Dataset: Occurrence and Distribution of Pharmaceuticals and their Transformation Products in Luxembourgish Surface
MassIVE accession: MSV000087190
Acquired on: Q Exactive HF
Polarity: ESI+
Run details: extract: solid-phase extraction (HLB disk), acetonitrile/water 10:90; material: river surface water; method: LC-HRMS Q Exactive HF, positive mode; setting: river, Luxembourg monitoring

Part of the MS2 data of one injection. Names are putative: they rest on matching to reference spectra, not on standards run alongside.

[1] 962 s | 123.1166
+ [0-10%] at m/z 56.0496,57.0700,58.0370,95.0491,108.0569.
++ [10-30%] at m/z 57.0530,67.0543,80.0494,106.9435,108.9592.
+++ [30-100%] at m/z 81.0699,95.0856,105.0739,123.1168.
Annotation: The ion is C9H15+.
Annotated peaks: 57.0700 C4H9+; 67.0543 C5H7+; 81.0699 C6H9+; 95.0856 C7H11+; 123.1168 C9H15+ (precursor)

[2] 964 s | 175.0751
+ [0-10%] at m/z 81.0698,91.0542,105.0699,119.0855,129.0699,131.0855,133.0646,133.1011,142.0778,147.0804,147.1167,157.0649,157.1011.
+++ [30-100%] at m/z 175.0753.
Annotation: The ion is C11H11O2+.
Annotated peaks: 91.0542 C7H7+; 105.0699 C8H9+; 119.0855 C9H11+; 129.0699 C10H9+; 131.0855 C10H11+; 133.0646 C9H9O+; 147.0804 C10H11O+; 157.0649 C11H9O+; 175.0753 C11H11O2+ (precursor)

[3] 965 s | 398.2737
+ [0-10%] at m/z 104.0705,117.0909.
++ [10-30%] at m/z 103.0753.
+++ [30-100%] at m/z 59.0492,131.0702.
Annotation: Likely formula C18H36O8 ([M+NH4]+, ion C18H40NO8+). Likely class: Organooxygen compounds.
Possible structures for C18H36O8 [M+NH4]+ (probability): CC(O)COC(C)COC(C)COC(C)COC(C)COC(C)C(=O)O (in silico), p=20%; CC(O)COC(C)COC(C)COC(C)C(=O)OC(C)COC(C)CO, p=3%; other, p=77%
Annotated peaks: 59.0492 C3H7O+; 103.0753 C5H11O2+; 117.0909 C6H13O2+; 131.0702 C6H11O3+

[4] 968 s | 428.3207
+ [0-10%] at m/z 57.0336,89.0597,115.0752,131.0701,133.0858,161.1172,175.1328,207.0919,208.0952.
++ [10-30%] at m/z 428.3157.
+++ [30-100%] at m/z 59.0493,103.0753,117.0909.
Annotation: Likely formula C20H42O8 ([M+NH4]+, ion C20H46NO8+). Likely class: Organooxygen compounds.
Possible structures for C20H42O8 [M+NH4]+ (probability): CC(O)COC(C)COC(C)COC(C)COC(C)COC(C)COCCO (in silico), p=13%; CC(CO)OCC(C)OCC(C)OCC(C)OCC(C)OCC(C)OCCO (in silico), p=4%; other, p=83%
Annotated peaks: 57.0336 C3H5O+; 59.0493 C3H7O+; 89.0597 C4H9O2+; 103.0753 C5H11O2+; 115.0752 C6H11O2+; 117.0909 C6H13O2+; 131.0701 C6H11O3+; 133.0858 C6H13O3+; 161.1172 C8H17O3+; 175.1328 C9H19O3+

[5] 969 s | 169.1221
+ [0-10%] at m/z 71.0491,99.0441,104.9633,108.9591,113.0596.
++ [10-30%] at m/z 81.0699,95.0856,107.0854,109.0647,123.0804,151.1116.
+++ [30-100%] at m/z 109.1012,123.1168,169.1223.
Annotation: The ion is C10H17O2+.
Annotated peaks: 71.0491 C4H7O+; 81.0699 C6H9+; 95.0856 C7H11+; 99.0441 C5H7O2+; 107.0854 C8H11+; 109.0647 C7H9O+; 109.1012 C8H13+; 113.0596 C6H9O2+; 123.0804 C8H11O+; 123.1168 C9H15+; 151.1116 C10H15O+; 169.1223 C10H17O2+ (precursor)

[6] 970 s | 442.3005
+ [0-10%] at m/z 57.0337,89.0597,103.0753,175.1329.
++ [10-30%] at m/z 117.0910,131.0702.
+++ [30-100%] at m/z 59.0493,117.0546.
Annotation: Likely formula C20H40O9 ([M+NH4]+, ion C20H44NO9+).
Annotated peaks: 57.0337 C3H5O+; 59.0493 C3H7O+; 89.0597 C4H9O2+; 103.0753 C5H11O2+; 117.0546 C5H9O3+; 117.0910 C6H13O2+; 131.0702 C6H11O3+; 175.1329 C9H19O3+

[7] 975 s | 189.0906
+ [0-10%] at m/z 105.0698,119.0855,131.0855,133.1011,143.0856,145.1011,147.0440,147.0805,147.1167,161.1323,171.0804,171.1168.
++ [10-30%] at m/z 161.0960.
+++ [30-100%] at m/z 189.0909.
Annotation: The ion is C12H13O2+.
Annotated peaks: 105.0698 C8H9+; 119.0855 C9H11+; 131.0855 C10H11+; 133.1011 C10H13+; 143.0856 C11H11+; 145.1011 C11H13+; 147.0440 C9H7O2+; 147.0805 C10H11O+; 161.0960 C11H13O+; 171.0804 C12H11O+; 189.0909 C12H13O2+ (precursor)

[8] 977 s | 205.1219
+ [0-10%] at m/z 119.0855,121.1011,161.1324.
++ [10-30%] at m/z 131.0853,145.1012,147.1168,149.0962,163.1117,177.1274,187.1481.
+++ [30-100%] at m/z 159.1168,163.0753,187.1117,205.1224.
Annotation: The ion is C13H17O2+.
Annotated peaks: 119.0855 C9H11+; 121.1011 C9H13+; 131.0853 C10H11+; 145.1012 C11H13+; 147.1168 C11H15+; 149.0962 C10H13O+; 159.1168 C12H15+; 161.1324 C12H17+; 163.0753 C10H11O2+; 163.1117 C11H15O+; 177.1274 C12H17O+; 187.1117 C13H15O+; 205.1224 C13H17O2+ (precursor)

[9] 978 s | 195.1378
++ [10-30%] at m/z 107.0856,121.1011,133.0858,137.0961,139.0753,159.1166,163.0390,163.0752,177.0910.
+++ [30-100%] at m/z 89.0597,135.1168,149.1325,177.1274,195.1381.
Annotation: Likely formula C12H18O2 ([M+H]+, ion C12H19O2+).
Annotated peaks: 107.0856 C8H11+; 121.1011 C9H13+; 135.1168 C10H15+; 137.0961 C9H13O+; 139.0753 C8H11O2+; 149.1325 C11H17+; 159.1166 C12H15+; 177.1274 C12H17O+; 195.1381 C12H19O2+ (precursor)

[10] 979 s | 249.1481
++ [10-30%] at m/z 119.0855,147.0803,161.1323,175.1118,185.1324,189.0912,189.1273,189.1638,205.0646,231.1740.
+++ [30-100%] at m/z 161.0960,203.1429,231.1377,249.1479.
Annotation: Likely formula C15H20O3 ([M+H]+, ion C15H21O3+). Likely class: Prenol lipids.
Annotated peaks: 119.0855 C9H11+; 147.0803 C10H11O+; 161.0960 C11H13O+; 161.1323 C12H17+; 175.1118 C12H15O+; 185.1324 C14H17+; 189.0912 C12H13O2+; 189.1273 C13H17O+; 203.1429 C14H19O+; 231.1377 C15H19O2+; 249.1479 C15H21O3+ (precursor)

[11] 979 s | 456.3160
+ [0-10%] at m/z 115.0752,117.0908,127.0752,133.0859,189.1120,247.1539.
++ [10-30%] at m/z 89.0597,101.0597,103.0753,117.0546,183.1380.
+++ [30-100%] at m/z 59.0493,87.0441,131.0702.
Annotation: Likely formula C21H42O9 ([M+NH4]+, ion C21H46NO9+).
Annotated peaks: 59.0493 C3H7O+; 87.0441 C4H7O2+; 89.0597 C4H9O2+; 101.0597 C5H9O2+; 103.0753 C5H11O2+; 115.0752 C6H11O2+; 117.0546 C5H9O3+; 117.0908 C6H13O2+; 127.0752 C7H11O2+; 131.0702 C6H11O3+; 133.0859 C6H13O3+; 183.1380 C11H19O2+; 189.1120 C9H17O4+; 247.1539 C12H23O5+

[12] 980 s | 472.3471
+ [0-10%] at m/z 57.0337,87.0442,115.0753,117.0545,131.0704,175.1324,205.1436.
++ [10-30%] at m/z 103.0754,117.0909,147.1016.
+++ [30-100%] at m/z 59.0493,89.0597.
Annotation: Likely formula C22H46O9 ([M+NH4]+, ion C22H50NO9+). Likely class: Organooxygen compounds.
Annotated peaks: 57.0337 C3H5O+; 59.0493 C3H7O+; 87.0442 C4H7O2+; 89.0597 C4H9O2+; 103.0754 C5H11O2+; 115.0753 C6H11O2+; 117.0545 C5H9O3+; 117.0909 C6H13O2+; 131.0704 C6H11O3+; 147.1016 C7H15O3+; 175.1324 C9H19O3+; 205.1436 C10H21O4+

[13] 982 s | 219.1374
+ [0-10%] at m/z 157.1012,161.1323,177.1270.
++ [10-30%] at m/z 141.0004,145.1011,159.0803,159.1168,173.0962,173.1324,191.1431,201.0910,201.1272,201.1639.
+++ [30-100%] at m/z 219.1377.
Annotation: The ion is C14H19O2+.
Annotated peaks: 145.1011 C11H13+; 157.1012 C12H13+; 159.0803 C11H11O+; 159.1168 C12H15+; 161.1323 C12H17+; 173.0962 C12H13O+; 173.1324 C13H17+; 177.1270 C12H17O+; 191.1431 C13H19O+; 201.1272 C14H17O+; 219.1377 C14H19O2+ (precursor)

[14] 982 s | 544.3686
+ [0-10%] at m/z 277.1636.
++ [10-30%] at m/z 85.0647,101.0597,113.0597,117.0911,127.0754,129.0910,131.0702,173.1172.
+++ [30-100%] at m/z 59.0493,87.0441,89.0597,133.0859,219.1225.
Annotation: Likely formula C25H50O11 ([M+NH4]+, ion C25H54NO11+).
Annotated peaks: 59.0493 C3H7O+; 85.0647 C5H9O+; 87.0441 C4H7O2+; 89.0597 C4H9O2+; 101.0597 C5H9O2+; 113.0597 C6H9O2+; 117.0911 C6H13O2+; 127.0754 C7H11O2+; 129.0910 C7H13O2+; 131.0702 C6H11O3+; 133.0859 C6H13O3+; 173.1172 C9H17O3+; 219.1225 C10H19O5+; 277.1636 C13H25O6+

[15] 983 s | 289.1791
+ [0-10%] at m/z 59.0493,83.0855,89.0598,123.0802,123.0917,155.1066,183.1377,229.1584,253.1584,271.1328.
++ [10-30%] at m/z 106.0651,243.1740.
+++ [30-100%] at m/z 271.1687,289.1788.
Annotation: The ion is C18H25O3+.
Annotated peaks: 59.0493 C3H7O+; 83.0855 C6H11+; 123.0802 C8H11O+; 155.1066 C9H15O2+; 183.1377 C11H19O2+; 229.1584 C16H21O+; 243.1740 C17H23O+; 253.1584 C18H21O+; 271.1687 C18H23O2+; 289.1788 C18H25O3+ (precursor)

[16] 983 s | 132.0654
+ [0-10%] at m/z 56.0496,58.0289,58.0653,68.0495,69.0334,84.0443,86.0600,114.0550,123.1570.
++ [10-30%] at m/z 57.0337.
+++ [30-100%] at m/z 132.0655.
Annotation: The ion is C5H10NO3+.
Annotated peaks: 56.0496 C3H6N+; 57.0337 C3H5O+; 58.0289 C2H4NO+; 58.0653 C3H8N+; 68.0495 C4H6N+; 69.0334 C4H5O+; 84.0443 C4H6NO+; 86.0600 C4H8NO+; 114.0550 C5H8NO2+; 132.0655 C5H10NO3+ (precursor)

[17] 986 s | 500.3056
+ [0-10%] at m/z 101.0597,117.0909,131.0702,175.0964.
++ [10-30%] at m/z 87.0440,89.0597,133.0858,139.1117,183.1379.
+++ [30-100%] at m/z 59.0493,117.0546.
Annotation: Likely formula C22H42O11 ([M+NH4]+, ion C22H46NO11+).
Annotated peaks: 59.0493 C3H7O+; 87.0440 C4H7O2+; 89.0597 C4H9O2+; 101.0597 C5H9O2+; 117.0546 C5H9O3+; 117.0909 C6H13O2+; 131.0702 C6H11O3+; 133.0858 C6H13O3+; 139.1117 C9H15O+; 175.0964 C8H15O4+; 183.1379 C11H19O2+

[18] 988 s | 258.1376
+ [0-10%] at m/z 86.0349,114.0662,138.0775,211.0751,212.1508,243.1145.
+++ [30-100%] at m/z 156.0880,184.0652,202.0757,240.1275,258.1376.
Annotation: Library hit: Terbutrynesulfoxide; C10H19N5OS; [M+H]+; CCNc1nc(NC(C)(C)C)nc(S(C)=O)n1.
Annotated peaks: 114.0662 C4H8N3O+; 138.0775 C5H8N5+; 156.0880 C5H10N5O+; 184.0652 C6H10N5S+; 202.0757 C6H12N5OS+ (piece *Nc1nc(NCC)nc(S(C)=O)n1); 212.1508 C9H18N5O+; 240.1275 C10H18N5S+; 258.1376 C10H20N5OS+ (precursor)

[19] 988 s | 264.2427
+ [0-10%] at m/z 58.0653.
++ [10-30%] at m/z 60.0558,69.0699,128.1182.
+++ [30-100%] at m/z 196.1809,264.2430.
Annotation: Likely formula C16H29N3 ([M+H]+, ion C16H30N3+).
Possible structures for C16H29N3 [M+H]+ (probability): 1,2,3-tris(3-methylbut-2-enyl)guanidine, CC(C)=CCN=C(NCC=C(C)C)NCC=C(C)C, p=15%; CC(C)=CCNC(=N)N(CC=C(C)C)CC=C(C)C (in silico), p=4%; other, p=81%
Annotated peaks: 58.0653 C3H8N+; 69.0699 C5H9+; 128.1182 C6H14N3+; 196.1809 C11H22N3+; 264.2430 C16H30N3+ (precursor)

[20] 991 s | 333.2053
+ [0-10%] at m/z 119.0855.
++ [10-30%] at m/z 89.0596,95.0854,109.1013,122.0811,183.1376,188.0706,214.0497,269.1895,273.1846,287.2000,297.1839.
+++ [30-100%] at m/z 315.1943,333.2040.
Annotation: The ion is C20H29O4+.
Annotated peaks: 95.0854 C7H11+; 109.1013 C8H13+; 119.0855 C9H11+; 183.1376 C11H19O2+; 269.1895 C19H25O+; 273.1846 C18H25O2+; 287.2000 C19H27O2+; 297.1839 C20H25O2+; 315.1943 C20H27O3+; 333.2040 C20H29O4+ (precursor)

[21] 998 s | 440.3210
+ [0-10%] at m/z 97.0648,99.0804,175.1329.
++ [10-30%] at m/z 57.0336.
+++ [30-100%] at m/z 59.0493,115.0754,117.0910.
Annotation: Likely formula C21H42O8 ([M+NH4]+, ion C21H46NO8+). Likely class: Organooxygen compounds.
Possible structures for C21H42O8 [M+NH4]+ (probability): CC(O)COC(C)COC(C)COC(C)COC(C)COC(C)COCC1CO1 (in silico), p=10%; CC(=O)COC(C)COC(C)COC(C)COC(C)COC(C)COC(C)CO (in silico), p=3%; other, p=87%
Annotated peaks: 57.0336 C3H5O+; 59.0493 C3H7O+; 97.0648 C6H9O+; 99.0804 C6H11O+; 115.0754 C6H11O2+; 117.0910 C6H13O2+; 175.1329 C9H19O3+

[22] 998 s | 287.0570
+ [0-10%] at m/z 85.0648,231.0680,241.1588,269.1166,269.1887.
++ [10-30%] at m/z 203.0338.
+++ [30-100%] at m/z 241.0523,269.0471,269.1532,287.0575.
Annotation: The ion is C15H12ClN2O2+.
Annotated peaks: 231.0680 C13H12ClN2+; 241.0523 C14H10ClN2+; 269.0471 C15H10ClN2O+; 287.0575 C15H12ClN2O2+ (precursor)

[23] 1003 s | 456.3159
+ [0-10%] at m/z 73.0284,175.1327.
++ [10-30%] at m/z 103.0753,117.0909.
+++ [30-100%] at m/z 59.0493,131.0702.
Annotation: Likely formula C21H42O9 ([M+NH4]+, ion C21H46NO9+). Likely class: Organooxygen compounds.
Possible structures for C21H42O9 [M+NH4]+ (probability): CC(O)COC(C)COC(C)COC(C)COC(C)COC(C)COC(C)C(=O)O (in silico), p=15%; CC(O)COC(C)COC(C)COC(C)COC(C)COC(C)COCCC(=O)O, p=5%; other, p=80%
Annotated peaks: 59.0493 C3H7O+; 73.0284 C3H5O2+; 103.0753 C5H11O2+; 117.0909 C6H13O2+; 131.0702 C6H11O3+; 175.1327 C9H19O3+

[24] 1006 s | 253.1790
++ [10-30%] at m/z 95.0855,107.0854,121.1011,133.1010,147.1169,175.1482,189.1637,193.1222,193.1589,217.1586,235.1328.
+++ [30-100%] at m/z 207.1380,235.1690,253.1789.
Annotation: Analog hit: 5-hydroxyculmorin | CC1(C)C(O)CCC2(C)C3C(O)CC2(C)C(O)C31 | [M+H-H2O]+ | delta +15.9949 | +O. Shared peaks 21, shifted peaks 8. Ion formula C15H25O3+. The scaffold is a hypothesis.
Annotated peaks: 95.0855 C7H11+; 107.0854 C8H11+; 121.1011 C9H13+; 133.1010 C10H13+; 147.1169 C11H15+; 175.1482 C13H19+; 193.1222 C12H17O2+; 193.1589 C13H21O+; 217.1586 C15H21O+; 235.1690 C15H23O2+; 253.1789 C15H25O3+ (precursor)

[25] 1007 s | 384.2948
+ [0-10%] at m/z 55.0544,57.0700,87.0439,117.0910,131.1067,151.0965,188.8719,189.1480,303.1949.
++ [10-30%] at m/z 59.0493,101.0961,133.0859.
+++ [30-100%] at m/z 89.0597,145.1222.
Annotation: Likely formula C18H38O7 ([M+NH4]+, ion C18H42NO7+). Likely class: Organooxygen compounds.
Annotated peaks: 55.0544 C4H7+; 57.0700 C4H9+; 59.0493 C3H7O+; 87.0439 C4H7O2+; 89.0597 C4H9O2+; 101.0961 C6H13O+; 117.0910 C6H13O2+; 131.1067 C7H15O2+; 133.0859 C6H13O3+; 145.1222 C8H17O2+; 151.0965 C6H15O4+; 189.1480 C10H21O3+

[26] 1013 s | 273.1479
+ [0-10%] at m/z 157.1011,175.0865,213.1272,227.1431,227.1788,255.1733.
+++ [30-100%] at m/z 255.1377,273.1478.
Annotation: The ion is C17H21O3+.
Annotated peaks: 157.1011 C12H13+; 213.1272 C15H17O+; 227.1431 C16H19O+; 255.1377 C17H19O2+; 273.1478 C17H21O3+ (precursor)

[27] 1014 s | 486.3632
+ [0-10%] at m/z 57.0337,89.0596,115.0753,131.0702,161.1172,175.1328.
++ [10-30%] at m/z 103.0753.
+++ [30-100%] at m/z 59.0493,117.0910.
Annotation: Likely formula C23H48O9 ([M+NH4]+, ion C23H52NO9+). Likely class: Organooxygen compounds.
Possible structures for C23H48O9 [M+NH4]+ (probability): CC(O)COC(C)COC(C)COC(C)COC(C)COC(C)COC(C)COCCO (in silico), p=9%; CC(CO)OCC(C)OCC(C)OCC(C)OCC(C)OCC(C)OCC(C)OCCO (in silico), p=3%; other, p=88%
Annotated peaks: 57.0337 C3H5O+; 59.0493 C3H7O+; 89.0596 C4H9O2+; 103.0753 C5H11O2+; 115.0753 C6H11O2+; 117.0910 C6H13O2+; 131.0702 C6H11O3+; 161.1172 C8H17O3+; 175.1328 C9H19O3+

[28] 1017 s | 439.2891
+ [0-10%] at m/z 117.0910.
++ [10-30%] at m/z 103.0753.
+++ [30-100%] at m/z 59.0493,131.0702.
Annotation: Likely formula C21H42O9 ([M+H]+, ion C21H43O9+). Likely class: Organooxygen compounds.
Possible structures for C21H42O9 [M+H]+ (probability): CC(O)COC(C)COC(C)COC(C)COC(C)COC(C)COC(C)C(=O)O (in silico), p=17%; CC(O)COC(C)COC(C)COC(C)COC(C)COC(C)COCCC(=O)O, p=8%; other, p=75%
Annotated peaks: 59.0493 C3H7O+; 103.0753 C5H11O2+; 117.0910 C6H13O2+; 131.0702 C6H11O3+

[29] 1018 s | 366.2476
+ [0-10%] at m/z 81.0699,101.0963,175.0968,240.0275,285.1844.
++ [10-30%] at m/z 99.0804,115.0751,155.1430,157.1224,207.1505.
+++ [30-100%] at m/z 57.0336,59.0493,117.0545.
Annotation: Likely formula C17H32O7 ([M+NH4]+, ion C17H36NO7+).
Annotated peaks: 57.0336 C3H5O+; 59.0493 C3H7O+; 81.0699 C6H9+; 99.0804 C6H11O+; 101.0963 C6H13O+; 115.0751 C6H11O2+; 117.0545 C5H9O3+; 155.1430 C10H19O+; 157.1224 C9H17O2+; 175.0968 C8H15O4+

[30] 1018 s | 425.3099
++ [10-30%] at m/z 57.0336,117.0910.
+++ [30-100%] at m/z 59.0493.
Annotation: Putatively PPG (7) (C21H44O8, [M+H]+): O(CC(C)OCC(C)OCC(C)O)C(C)COC(C)COC(C)COC(C)CO No standard was run, so an isomer is possible.
Annotated peaks: 57.0336 C3H5O+; 59.0493 C3H7O+; 117.0910 C6H13O2+

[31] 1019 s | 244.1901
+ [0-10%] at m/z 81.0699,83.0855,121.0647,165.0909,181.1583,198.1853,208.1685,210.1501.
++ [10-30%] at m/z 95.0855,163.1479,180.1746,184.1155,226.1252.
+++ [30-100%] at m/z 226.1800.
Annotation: Likely formula C13H25NO3 ([M+H]+, ion C13H26NO3+).
Possible structures for C13H25NO3 [M+H]+ (probability): N-Undecanoylglycine, CCCCCCCCCCC(=O)NCC(=O)O, p=12%; 13-amino-13-oxotridecanoic acid, NC(=O)CCCCCCCCCCCC(=O)O (in silico), p=11%; other, p=77%
Annotated peaks: 81.0699 C6H9+; 83.0855 C6H11+; 95.0855 C7H11+; 121.0647 C8H9O+; 163.1479 C12H19+; 180.1746 C12H22N+; 181.1583 C12H21O+; 198.1853 C12H24NO+; 208.1685 C13H22NO+; 226.1800 C13H24NO2+

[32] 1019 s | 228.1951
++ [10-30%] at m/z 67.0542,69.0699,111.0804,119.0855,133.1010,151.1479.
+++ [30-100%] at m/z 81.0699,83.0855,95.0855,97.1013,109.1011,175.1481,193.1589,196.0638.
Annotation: The ion is C13H26NO2+. Likely class: Fatty Acyls.
Annotated peaks: 67.0542 C5H7+; 69.0699 C5H9+; 81.0699 C6H9+; 83.0855 C6H11+; 95.0855 C7H11+; 97.1013 C7H13+; 109.1011 C8H13+; 111.0804 C7H11O+; 119.0855 C9H11+; 133.1010 C10H13+; 151.1479 C11H19+; 175.1481 C13H19+; 193.1589 C13H21O+

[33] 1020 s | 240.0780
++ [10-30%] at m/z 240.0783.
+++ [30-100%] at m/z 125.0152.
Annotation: The ion is C12H15ClNO2+. Likely class: Benzene and substituted derivatives.
Annotated peaks: 125.0152 C7H6Cl+; 240.0783 C12H15ClNO2+ (precursor)
